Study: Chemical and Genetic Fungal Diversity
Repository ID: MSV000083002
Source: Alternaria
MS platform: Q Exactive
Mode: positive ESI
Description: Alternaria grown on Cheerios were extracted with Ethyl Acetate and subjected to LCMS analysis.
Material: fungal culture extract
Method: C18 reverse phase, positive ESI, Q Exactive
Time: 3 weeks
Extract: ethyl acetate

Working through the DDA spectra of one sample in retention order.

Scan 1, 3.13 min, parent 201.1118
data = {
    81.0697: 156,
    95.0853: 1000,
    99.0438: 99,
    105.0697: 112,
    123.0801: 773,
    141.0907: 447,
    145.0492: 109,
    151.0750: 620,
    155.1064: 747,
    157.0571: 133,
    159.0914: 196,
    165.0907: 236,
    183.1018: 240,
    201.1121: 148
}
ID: The ion is C10H17O4+.
Assigned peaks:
  201.1121 = C10H17O4+ precursor
  183.1018 = C10H15O3+ loss of H2O
  165.0907 = C10H13O2+ loss of 2 H2O
  155.1064 = C9H15O2+ loss of CH2O2
  151.0750 = C9H11O2+ loss of CH6O2
  145.0492 = C6H9O4+ loss of C4H8
  141.0907 = C8H13O2+ loss of C2H4O2
  123.0801 = C8H11O+ loss of C2H6O3
  105.0697 = C8H9+ loss of C2H8O4
  99.0438 = C5H7O2+
  95.0853 = C7H11+
  81.0697 = C6H9+

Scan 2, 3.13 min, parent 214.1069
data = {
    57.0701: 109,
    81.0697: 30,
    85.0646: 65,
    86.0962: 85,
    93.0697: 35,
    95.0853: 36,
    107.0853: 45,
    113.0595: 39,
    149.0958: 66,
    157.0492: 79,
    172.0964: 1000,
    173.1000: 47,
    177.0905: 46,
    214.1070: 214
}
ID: The ion is C10H16NO4+.
Assigned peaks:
  214.1070 = C10H16NO4+ precursor
  172.0964 = C8H14NO3+ loss of C2H2O
  157.0492 = C7H9O4+ loss of C3H7N
  107.0853 = C8H11+
  86.0962 = C5H12N+
  85.0646 = C5H9O+
  57.0701 = C4H9+

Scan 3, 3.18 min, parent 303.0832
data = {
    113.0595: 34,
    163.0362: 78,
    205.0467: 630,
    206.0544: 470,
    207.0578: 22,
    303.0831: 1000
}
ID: Ion C14H16NaO6+, likely [M+Na]+ of C14H16O6; structure open.
Ranked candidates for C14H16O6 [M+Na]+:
  COc1cc(C(C)(O)C2OC(=O)C=C2C)oc(=O)c1C (in silico): 0.14
  COC1=CC(=O)OC2(C)C1C1C(OC)=CC(=O)OC12C: 0.04
  something else: 0.82
Assigned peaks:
  303.0831 = C14H16NaO6+ precursor
  206.0544 = C9H11NaO4+•
  205.0467 = C9H10NaO4+ loss of C5H6O2
  163.0362 = C7H8NaO3+
  113.0595 = C6H9O2+

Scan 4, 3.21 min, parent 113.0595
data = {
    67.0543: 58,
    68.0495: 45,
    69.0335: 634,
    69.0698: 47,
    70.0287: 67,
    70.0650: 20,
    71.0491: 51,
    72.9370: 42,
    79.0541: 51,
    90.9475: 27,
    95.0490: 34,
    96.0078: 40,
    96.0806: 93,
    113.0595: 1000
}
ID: The ion is C6H9O2+. Possibly formed in the source.
Assigned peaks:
  113.0595 = C6H9O2+ precursor
  95.0490 = C6H7O+ loss of H2O
  71.0491 = C4H7O+ loss of C2H2O
  69.0698 = C5H9+ loss of CO2
  69.0335 = C4H5O+ loss of C2H4O
  67.0543 = C5H7+ loss of CH2O2

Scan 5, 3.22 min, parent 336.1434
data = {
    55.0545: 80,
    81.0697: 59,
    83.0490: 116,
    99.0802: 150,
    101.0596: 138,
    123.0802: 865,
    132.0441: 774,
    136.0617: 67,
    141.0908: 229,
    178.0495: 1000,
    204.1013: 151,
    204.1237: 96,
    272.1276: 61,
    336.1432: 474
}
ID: Ion C17H22NO6+, likely [M+H]+ of C17H21NO6; structure open.
Assigned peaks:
  336.1432 = C17H22NO6+ precursor
  272.1276 = C16H18NO3+ loss of CH2O2 + H2O
  204.1013 = C12H14NO2+
  178.0495 = C9H8NO3+
  141.0908 = C8H13O2+
  132.0441 = C8H6NO+
  123.0802 = C8H11O+
  101.0596 = C5H9O2+
  99.0802 = C6H11O+
  83.0490 = C5H7O+
  81.0697 = C6H9+
  55.0545 = C4H7+

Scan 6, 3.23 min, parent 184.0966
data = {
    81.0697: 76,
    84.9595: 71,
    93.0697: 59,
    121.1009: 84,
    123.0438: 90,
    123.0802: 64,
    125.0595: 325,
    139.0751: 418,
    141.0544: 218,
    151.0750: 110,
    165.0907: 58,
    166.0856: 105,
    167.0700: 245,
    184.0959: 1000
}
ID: Ion C9H14NO3+, likely [M+H]+ of C9H13NO3; structure open.
Ranked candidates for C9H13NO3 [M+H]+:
  3-Aipta, CC(=O)C1=C(O)C(C(C)C)NC1=O: 0.19
  something else: 0.81
Assigned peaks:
  184.0959 = C9H14NO3+ precursor
  167.0700 = C9H11O3+ loss of NH3
  166.0856 = C9H12NO2+ loss of H2O
  141.0544 = C7H9O3+ loss of C2H5N
  139.0751 = C8H11O2+ loss of CH3NO
  125.0595 = C7H9O2+ loss of C2H5NO
  123.0802 = C8H11O+ loss of CH3NO2
  123.0438 = C7H7O2+ loss of C2H7NO
  93.0697 = C7H9+ loss of C2H5NO3
  81.0697 = C6H9+

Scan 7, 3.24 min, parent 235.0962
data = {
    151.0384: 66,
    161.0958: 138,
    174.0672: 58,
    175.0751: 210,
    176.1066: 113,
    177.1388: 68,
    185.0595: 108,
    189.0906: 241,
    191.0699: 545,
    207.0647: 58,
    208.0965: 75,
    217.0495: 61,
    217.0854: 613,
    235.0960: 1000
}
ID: Ion C13H15O4+, likely [M+H]+ of C13H14O4; structure open.
Assigned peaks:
  235.0960 = C13H15O4+ precursor
  217.0854 = C13H13O3+ loss of H2O
  207.0647 = C11H11O4+ loss of C2H4
  191.0699 = C11H11O3+ loss of C2H4O
  189.0906 = C12H13O2+ loss of CH2O2
  185.0595 = C12H9O2+ loss of CH6O2
  175.0751 = C11H11O2+ loss of C2H4O2
  161.0958 = C11H13O+ loss of C2H2O3
  151.0384 = C8H7O3+ loss of C5H8O

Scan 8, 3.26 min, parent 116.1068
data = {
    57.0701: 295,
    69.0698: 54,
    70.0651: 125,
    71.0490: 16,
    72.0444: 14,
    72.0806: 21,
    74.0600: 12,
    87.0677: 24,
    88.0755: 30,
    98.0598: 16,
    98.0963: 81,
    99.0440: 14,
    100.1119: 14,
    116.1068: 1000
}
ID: The ion is C6H14NO+.
Assigned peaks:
  116.1068 = C6H14NO+ precursor
  98.0963 = C6H12N+ loss of H2O
  88.0755 = C4H10NO+ loss of C2H4
  72.0806 = C4H10N+ loss of C2H4O
  72.0444 = C3H6NO+ loss of C3H8
  71.0490 = C4H7O+ loss of C2H7N
  70.0651 = C4H8N+ loss of C2H6O
  69.0698 = C5H9+ loss of CH5NO
  57.0701 = C4H9+ loss of C2H5NO

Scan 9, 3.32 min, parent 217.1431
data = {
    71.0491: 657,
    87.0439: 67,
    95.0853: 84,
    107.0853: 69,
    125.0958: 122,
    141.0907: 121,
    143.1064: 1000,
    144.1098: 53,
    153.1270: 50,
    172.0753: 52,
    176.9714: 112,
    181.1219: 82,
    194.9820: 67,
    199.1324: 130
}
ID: Ion C11H21O4+, likely [M+H]+ of C11H20O4; structure open.
Assigned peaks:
  199.1324 = C11H19O3+ loss of H2O
  181.1219 = C11H17O2+ loss of 2 H2O
  153.1270 = C10H17O+ loss of CH2O2 + H2O
  143.1064 = C8H15O2+ loss of C3H6O2
  141.0907 = C8H13O2+ loss of C3H8O2
  125.0958 = C8H13O+ loss of C3H8O3
  107.0853 = C8H11+
  95.0853 = C7H11+
  87.0439 = C4H7O2+
  71.0491 = C4H7O+

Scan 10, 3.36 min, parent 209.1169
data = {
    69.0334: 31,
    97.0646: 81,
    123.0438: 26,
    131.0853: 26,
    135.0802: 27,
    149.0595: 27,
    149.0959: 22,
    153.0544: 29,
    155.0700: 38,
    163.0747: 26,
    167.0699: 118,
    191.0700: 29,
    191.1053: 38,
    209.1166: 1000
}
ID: The ion is C12H17O3+.
Assigned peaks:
  209.1166 = C12H17O3+ precursor
  191.1053 = C12H15O2+ loss of H2O
  167.0699 = C9H11O3+ loss of C3H6
  163.0747 = C10H11O2+ loss of C2H6O
  155.0700 = C8H11O3+ loss of C4H6
  153.0544 = C8H9O3+ loss of C4H8
  149.0959 = C10H13O+ loss of C2H4O2
  149.0595 = C9H9O2+ loss of C3H8O
  135.0802 = C9H11O+ loss of C3H6O2
  131.0853 = C10H11+ loss of C2H6O3
  123.0438 = C7H7O2+ loss of C5H10O
  97.0646 = C6H9O+
  69.0334 = C4H5O+

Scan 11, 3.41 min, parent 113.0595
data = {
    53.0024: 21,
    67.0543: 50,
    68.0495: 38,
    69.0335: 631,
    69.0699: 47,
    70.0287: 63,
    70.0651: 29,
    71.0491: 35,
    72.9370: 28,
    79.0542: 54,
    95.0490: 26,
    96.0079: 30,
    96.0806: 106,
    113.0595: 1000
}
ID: The ion is C6H9O2+.
Ranked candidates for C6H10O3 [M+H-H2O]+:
  (Hydroxyethyl)methacrylate, C=C(C)C(=O)OCCO: 0.39
  something else: 0.61
Assigned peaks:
  113.0595 = C6H9O2+ precursor
  95.0490 = C6H7O+ loss of H2O
  71.0491 = C4H7O+ loss of C2H2O
  69.0699 = C5H9+ loss of CO2
  69.0335 = C4H5O+ loss of C2H4O
  67.0543 = C5H7+ loss of CH2O2

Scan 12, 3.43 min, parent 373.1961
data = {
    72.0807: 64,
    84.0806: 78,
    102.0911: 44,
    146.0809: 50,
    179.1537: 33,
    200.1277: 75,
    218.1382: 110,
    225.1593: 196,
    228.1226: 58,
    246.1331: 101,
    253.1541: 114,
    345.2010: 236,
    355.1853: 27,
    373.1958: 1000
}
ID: Ion C17H29N2O7+, likely [M+H]+ of C17H28N2O7; structure open.
Assigned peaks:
  373.1958 = C17H29N2O7+ precursor
  355.1853 = C17H27N2O6+ loss of H2O
  345.2010 = C16H29N2O6+ loss of CO
  253.1541 = C13H21N2O3+
  246.1331 = C11H20NO5+
  228.1226 = C11H18NO4+
  225.1593 = C12H21N2O2+
  218.1382 = C10H20NO4+
  200.1277 = C10H18NO3+
  179.1537 = C11H19N2+
  146.0809 = C6H12NO3+
  102.0911 = C5H12NO+
  84.0806 = C5H10N+
  72.0807 = C4H10N+
